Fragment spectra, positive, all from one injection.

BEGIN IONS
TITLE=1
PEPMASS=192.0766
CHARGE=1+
149.071 100 C8H9N2O+ (loss of HNCO)
192.077 65 C9H10N3O2+ precursor
188.924 44
175.050 40 C9H7N2O2+ (loss of NH3)
147.055 26 C8H7N2O+ (loss of CH3NO)
135.044 18 C8H7O2+ (loss of CH3N3)
134.047 16
106.065 10 C7H8N+ (loss of C2H2N2O2)
150.075 10
170.914 9
175.086 8
147.091 5
170.973 5
121.076 5 C7H9N2+ (loss of C2HNO2)
132.044 4 C8H6NO+ (loss of CH4N2O)
107.073 4
107.960 4
176.054 4
142.978 4
133.065 3
137.029 3
148.060 3
142.039 3
124.076 2
120.045 2
141.970 2
END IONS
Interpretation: C9H10N3O2+; most likely C9H9N3O2 as [M+H]+. No structure assigned. Confidence 0.91. Retention 40 s.

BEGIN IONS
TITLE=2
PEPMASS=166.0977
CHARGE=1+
149.071 100 C8H9N2O+ (loss of NH3)
84.960 19
166.098 16 C8H12N3O+ precursor
96.081 11 C6H10N+ (loss of C2H2N2O)
150.075 11
122.097 10
121.076 10 C7H9N2+ (loss of CH3NO)
138.091 8
139.086 7 C7H11N2O+ (loss of HCN)
124.076 7 C7H10NO+ (loss of CH2N2)
123.092 7 C7H11N2+ (loss of HNCO)
106.065 6 C7H8N+ (loss of CH4N2O)
102.971 6
137.084 5
125.107 4
120.981 4
126.091 2
134.047 2
156.975 2
END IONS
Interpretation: C8H12N3O+; most likely C8H11N3O as [M+H]+. No structure assigned. Confidence 0.97. Retention 21 s.
Chance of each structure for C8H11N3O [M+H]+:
  (3-amino-4-methylphenyl)urea, Cc1ccc(NC(N)=O)cc1N (0.17)
  (5-amino-2-methylphenyl)urea, Cc1ccc(N)cc1NC(N)=O (0.03)
  not listed (0.80)

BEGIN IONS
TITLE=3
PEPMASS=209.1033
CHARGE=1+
192.077 100 C9H10N3O2+ (loss of NH3)
149.073 28 C8H9N2O+ (loss of CH4N2O)
193.083 12
205.931 10
175.050 10
187.920 10
203.938 9
103.077 6 C5H11O2+
89.061 5
193.100 5
200.921 4
128.107 4
147.055 4 C8H7N2O+ (loss of CH6N2O)
192.052 4
185.928 4
209.103 4 C9H13N4O2+ precursor
175.089 3
190.937 3
191.085 2
150.076 2
106.067 2
END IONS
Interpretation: Composition C9H13N4O2+; not identified further. Confidence 1.00. Retention 56 s.
Chance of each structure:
  [3-(carbamoylamino)-4-methylphenyl]urea, Cc1ccc(NC(N)=O)cc1NC(N)=O as [M+H]+ (0.19)
  [3-(carbamoylamino)-2-methylphenyl]urea, Cc1c(NC(N)=O)cccc1NC(N)=O as [M+H]+ (0.06)
  (3-isocyanato-4-methylphenyl)urea, Cc1ccc(NC(N)=O)cc1N=C=O as [M+NH4]+ (0.05)
  not listed (0.70)

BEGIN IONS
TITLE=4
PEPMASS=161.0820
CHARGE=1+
161.082 100 C8H9N4+ precursor
120.056 89 C6H6N3+ (loss of C2H3N)
93.045 62 C5H5N2+ (loss of C3H4N2)
121.064 28
96.045 25
134.071 19 C7H8N3+ (loss of HCN)
119.061 19 C7H7N2+ (loss of CH2N2)
95.061 19 C5H7N2+ (loss of C3H2N2)
79.030 11 C4H3N2+ (loss of C4H6N2)
111.056 10
92.050 10 C6H6N+ (loss of C2H3N3)
108.056 7 C5H6N3+ (loss of C3H3N)
107.061 6 C6H7N2+ (loss of C2H2N2)
136.051 5
94.047 4
94.054 4
80.050 3
105.045 3
94.040 3
144.056 3
81.045 3
122.067 2
79.042 2
110.060 2
121.040 2
END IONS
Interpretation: Composition C8H9N4+; not identified further. Confidence 1.00. Retention 3 s.

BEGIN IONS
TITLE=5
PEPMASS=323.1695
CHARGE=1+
217.107 100 C10H17O5+
173.081 50 C8H13O4+
155.070 43
111.044 28 C6H7O2+
218.114 13
129.056 7 C6H9O3+
199.099 7
89.061 6 C4H9O2+
261.137 6
174.086 5
156.075 3
83.050 2
101.061 2
END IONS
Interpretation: Composition C14H27O8+; not identified further. Confidence 0.98. Retention 3 s.

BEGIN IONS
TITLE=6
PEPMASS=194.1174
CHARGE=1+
194.117 100 C11H16NO2+ precursor
135.044 52 C8H7O2+ (loss of C3H9N)
172.952 13
188.924 11
89.061 10
190.963 7
177.105 6
136.047 6
170.975 5
114.128 4
170.916 3
142.980 3
107.051 2 C7H7O+ (loss of C4H9NO)
83.087 2 C6H11+
154.944 2
109.960 2
112.114 2 C7H14N+ (loss of C4H2O2)
149.073 2
177.068 2
133.088 2
END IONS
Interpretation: Composition C11H16NO2+; not identified further. Confidence 0.98. Retention 86 s.

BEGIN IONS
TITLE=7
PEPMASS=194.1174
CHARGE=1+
194.117 100 C11H16NO2+ precursor
135.044 52 C8H7O2+ (loss of C3H9N)
172.952 13
89.060 9
188.925 8
190.963 7
114.129 5
136.049 5
170.975 5
109.960 3
107.051 3 C7H7O+ (loss of C4H9NO)
142.980 3
154.944 3
177.068 2
149.061 2
177.104 2
133.087 2
170.916 1
END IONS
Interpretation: Composition C11H16NO2+; not identified further. Confidence 0.99. Retention 92 s.

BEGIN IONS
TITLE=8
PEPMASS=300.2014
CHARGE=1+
89.060 100 C4H9O2+ from *CCOCCO
133.086 67
283.175 50 C12H27O7+ (loss of NH3)
177.112 19
149.071 11
284.179 8
107.072 6 C4H11O3+ from *OCCOCCO
151.088 5
239.152 5 C10H23O6+ from *OCCOCCOCCOCCOCCO
90.064 5
134.091 4
END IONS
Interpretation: Hexaethylene glycol, OCCOCCOCCOCCOCCOCCO; C12H26O7, [M+NH4]+. No standard was run. Class: Organooxygen compounds. Confidence 0.93. Retention 81 s.
Chance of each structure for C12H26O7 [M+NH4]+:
  Hexaethylene glycol, OCCOCCOCCOCCOCCOCCO (0.93)
  not listed (0.07)

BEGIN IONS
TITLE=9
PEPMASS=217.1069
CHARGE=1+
155.070 100
173.081 86 C8H13O4+ (loss of C2H4O)
217.107 80 C10H17O5+ precursor
111.044 58 C6H7O2+
129.055 26 C6H9O3+ (loss of C4H8O2)
194.943 20
83.050 16 C5H7O+
101.060 15 C5H9O2+
89.060 11 C4H9O2+
156.074 10
199.096 10 C10H15O4+ (loss of H2O)
174.084 8
127.075 5 C7H11O2+ (loss of C3H6O3)
172.953 5
112.048 4
85.065 3
89.024 3
195.943 3
147.065 2
190.964 2
113.060 2
87.045 2
END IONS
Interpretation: Composition C10H17O5+; not identified further. May be an in-source fragment. Confidence 0.99. Retention 73 s.

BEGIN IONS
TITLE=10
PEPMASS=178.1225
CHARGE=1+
178.122 100 C11H16NO+ precursor
119.049 47 C8H7O+ (loss of C3H9N)
172.952 29
91.055 13 C7H7+ (loss of C4H9NO)
174.985 9
137.071 6
154.942 5
120.054 5
161.073 4
155.977 4
163.050 4
88.022 4
105.034 3 C7H5O+ (loss of C4H11N)
121.066 2
132.103 2
172.931 1
159.093 1
134.061 1
149.073 1
END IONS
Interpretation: Composition C11H16NO+; not identified further. Confidence 1.00. Retention 89 s.

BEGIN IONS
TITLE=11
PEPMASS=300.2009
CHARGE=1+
89.060 100 C4H9O2+ from *CCOCCO
133.086 60
283.175 49 C12H27O7+ (loss of NH3)
177.114 14
134.090 9
149.072 5
151.088 4
90.064 4
284.182 4
239.152 3
255.142 2
157.978 2
194.817 2
END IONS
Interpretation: Hexaethylene glycol, OCCOCCOCCOCCOCCOCCO; C12H26O7, [M+NH4]+. No standard was run. Class: Organooxygen compounds. Confidence 0.93. Retention 75 s.
Chance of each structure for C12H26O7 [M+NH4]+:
  Hexaethylene glycol, OCCOCCOCCOCCOCCOCCO (0.93)
  not listed (0.07)

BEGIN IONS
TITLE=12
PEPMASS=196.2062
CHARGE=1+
196.206 100 C13H26N+ precursor
114.128 17 C7H16N+ (loss of C6H10)
83.087 5 C6H11+
89.061 4
95.087 3 C7H11+
109.103 2 C8H13+ (loss of C5H13N)
END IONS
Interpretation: C13H26N+; most likely C13H25N as [M+H]+. No structure assigned. Class: Organonitrogen compounds. Confidence 0.94. Retention 8 s.
Chance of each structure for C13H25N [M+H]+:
  N,N-Dicyclohexylmethylamine, CN(C1CCCCC1)C1CCCCC1 (0.38)
  CCC=CCCCNC1CCCCC1 (in silico) (0.07)
  not listed (0.55)

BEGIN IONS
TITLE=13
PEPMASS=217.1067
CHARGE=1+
155.070 100
173.081 82 C8H13O4+ (loss of C2H4O)
217.107 77 C10H17O5+ precursor
111.044 51 C6H7O2+
129.055 25 C6H9O3+ (loss of C4H8O2)
194.943 17
83.050 15 C5H7O+
101.060 13 C5H9O2+
199.096 11 C10H15O4+ (loss of H2O)
156.074 10
174.084 10
89.060 9 C4H9O2+
172.952 5
127.076 4 C7H11O2+ (loss of C3H6O3)
112.047 4
85.065 4
87.045 3
113.060 2
190.964 2
212.954 2
83.086 2
195.943 2
END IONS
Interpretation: Composition C10H17O5+; not identified further. May be an in-source fragment. Confidence 0.99. Retention 67 s.

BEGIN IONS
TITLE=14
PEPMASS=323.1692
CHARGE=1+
217.107 100 C10H17O5+
173.081 57 C8H13O4+
155.070 44
111.044 24 C6H7O2+
218.110 13
261.137 8
129.056 8 C6H9O3+
89.061 7 C4H9O2+
199.098 5
101.061 5 C5H9O2+
174.085 5
112.049 2
83.050 2
END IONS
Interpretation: Composition C14H27O8+; not identified further. Class: Fatty Acyls. Confidence 0.98. Retention 15 s.

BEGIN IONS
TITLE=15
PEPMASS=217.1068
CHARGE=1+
155.070 100
173.081 75 C8H13O4+ (loss of C2H4O)
217.107 66 C10H17O5+ precursor
111.044 52 C6H7O2+
129.055 22 C6H9O3+ (loss of C4H8O2)
83.050 14 C5H7O+
101.060 13 C5H9O2+
156.073 10
89.060 9 C4H9O2+
199.096 8 C10H15O4+ (loss of H2O)
174.084 8
127.075 6 C7H11O2+ (loss of C3H6O3)
87.044 5 C4H7O2+
112.048 4
85.065 3
89.024 3
83.086 3
113.060 2
END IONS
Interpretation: Composition C10H17O5+; not identified further. May be an in-source fragment. Confidence 0.99. Retention 8 s.

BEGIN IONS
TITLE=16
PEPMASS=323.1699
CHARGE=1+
217.107 100 C10H17O5+
173.081 54 C8H13O4+
155.070 49
111.046 32 C6H7O2+
218.113 13
261.138 9
129.056 8 C6H9O3+
199.098 8
89.061 5 C4H9O2+
83.050 4 C5H7O+
88.077 4
174.086 3
101.061 3
102.093 3
227.017 2
END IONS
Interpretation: Composition C14H27O8+; not identified further. Class: Fatty Acyls. Confidence 0.98. Retention 76 s.

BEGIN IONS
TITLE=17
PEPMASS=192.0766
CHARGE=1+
149.071 100 C8H9N2O+ (loss of HNCO)
192.077 73 C9H10N3O2+ precursor
175.050 45 C9H7N2O2+ (loss of NH3)
188.924 29
147.055 25 C8H7N2O+ (loss of CH3NO)
134.047 19
106.065 11 C7H8N+ (loss of C2H2N2O2)
150.074 10
135.044 10 C8H7O2+ (loss of CH3N3)
121.076 8 C7H9N2+ (loss of C2HNO2)
147.091 7
170.914 7
132.044 5 C8H6NO+ (loss of CH4N2O)
176.054 5
124.076 5 C7H10NO+ (loss of C2N2O)
170.973 4
107.074 3
142.978 3
120.045 2
107.960 2
133.065 2
175.086 2
150.055 2
END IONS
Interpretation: C9H10N3O2+; most likely C9H9N3O2 as [M+H]+. No structure assigned. Confidence 0.91. Retention 46 s.

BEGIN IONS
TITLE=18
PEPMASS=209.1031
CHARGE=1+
192.077 100 C9H10N3O2+ (loss of NH3)
149.071 25 C8H9N2O+ (loss of CH4N2O)
193.080 12
175.050 11
209.103 4 C9H13N4O2+ precursor
147.055 4
150.074 2
END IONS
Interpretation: Composition C9H13N4O2+; not identified further. Confidence 1.00. Retention 44 s.
Chance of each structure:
  [3-(carbamoylamino)-4-methylphenyl]urea, Cc1ccc(NC(N)=O)cc1NC(N)=O as [M+H]+ (0.19)
  [3-(carbamoylamino)-2-methylphenyl]urea, Cc1c(NC(N)=O)cccc1NC(N)=O as [M+H]+ (0.06)
  (3-isocyanato-4-methylphenyl)urea, Cc1ccc(NC(N)=O)cc1N=C=O as [M+NH4]+ (0.05)
  not listed (0.70)

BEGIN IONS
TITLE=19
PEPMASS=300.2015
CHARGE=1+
89.060 100 C4H9O2+ from *CCOCCO
133.086 65
283.175 52 C12H27O7+ (loss of NH3)
177.112 18
284.178 9
90.064 6
134.089 5
239.148 4 C10H23O6+ from *OCCOCCOCCOCCOCCO
195.123 3
107.071 3
87.045 3
123.092 2
END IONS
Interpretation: Hexaethylene glycol, OCCOCCOCCOCCOCCOCCO; C12H26O7, [M+NH4]+. No standard was run. Class: Organooxygen compounds. Confidence 0.94. Retention 94 s.
Chance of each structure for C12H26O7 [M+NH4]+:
  Hexaethylene glycol, OCCOCCOCCOCCOCCOCCO (0.94)
  not listed (0.06)

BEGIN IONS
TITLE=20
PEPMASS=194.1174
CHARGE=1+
194.117 100 C11H16NO2+ precursor
135.044 50 C8H7O2+ (loss of C3H9N)
138.066 19
172.952 10
89.060 10
190.963 6
188.924 6
114.129 5
136.047 5
107.049 4 C7H7O+ (loss of C4H9NO)
170.975 4
149.073 4
109.959 3
133.088 3
177.068 3
142.980 2
179.084 2
154.943 2
83.087 2 C6H11+
141.971 2
165.092 1
END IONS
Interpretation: Composition C11H16NO2+; not identified further. Confidence 0.99. Retention 99 s.

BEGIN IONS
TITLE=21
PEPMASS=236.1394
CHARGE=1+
88.076 100 C4H10NO+
149.071 35 C8H9N2O+ (loss of C4H9NO)
213.923 14
236.140 11 C12H18N3O2+ precursor
155.070 6
89.080 5
169.933 4
201.923 4
150.074 4
163.028 3
231.933 3
203.941 3
214.089 2
213.940 2
183.915 2
END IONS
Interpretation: C12H18N3O2+; most likely C12H17N3O2 as [M+H]+. No structure assigned. Confidence 0.96. Retention 54 s.
Chance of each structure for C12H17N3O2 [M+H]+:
  N-(3-amino-4-methylphenyl)morpholine-4-carboxamide, Cc1ccc(NC(=O)N2CCOCC2)cc1N (0.23)
  N-(5-amino-2-methylphenyl)morpholine-4-carboxamide, Cc1ccc(N)cc1NC(=O)N1CCOCC1 (0.05)
  not listed (0.72)

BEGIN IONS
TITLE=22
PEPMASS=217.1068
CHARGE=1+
155.070 100
173.081 78 C8H13O4+ (loss of C2H4O)
217.107 62 C10H17O5+ precursor
111.044 50 C6H7O2+
129.055 24 C6H9O3+ (loss of C4H8O2)
83.050 16 C5H7O+
101.060 13 C5H9O2+
156.074 10
89.060 8 C4H9O2+
199.096 8 C10H15O4+ (loss of H2O)
174.084 8
127.075 6 C7H11O2+ (loss of C3H6O3)
87.045 4
112.048 4
85.065 4
83.086 3
89.024 2
113.060 2
END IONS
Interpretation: Composition C10H17O5+; not identified further. May be an in-source fragment. Confidence 0.99. Retention 3 s.

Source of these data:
Organism or sample type: Homo sapiens
MS platform: Q Exactive
Preparation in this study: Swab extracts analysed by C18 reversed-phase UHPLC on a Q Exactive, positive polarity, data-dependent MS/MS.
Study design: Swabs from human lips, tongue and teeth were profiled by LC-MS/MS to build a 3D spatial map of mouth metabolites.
Method: C18 RP-UHPLC, Q Exactive, positive mode
Material: mouth swab
Project: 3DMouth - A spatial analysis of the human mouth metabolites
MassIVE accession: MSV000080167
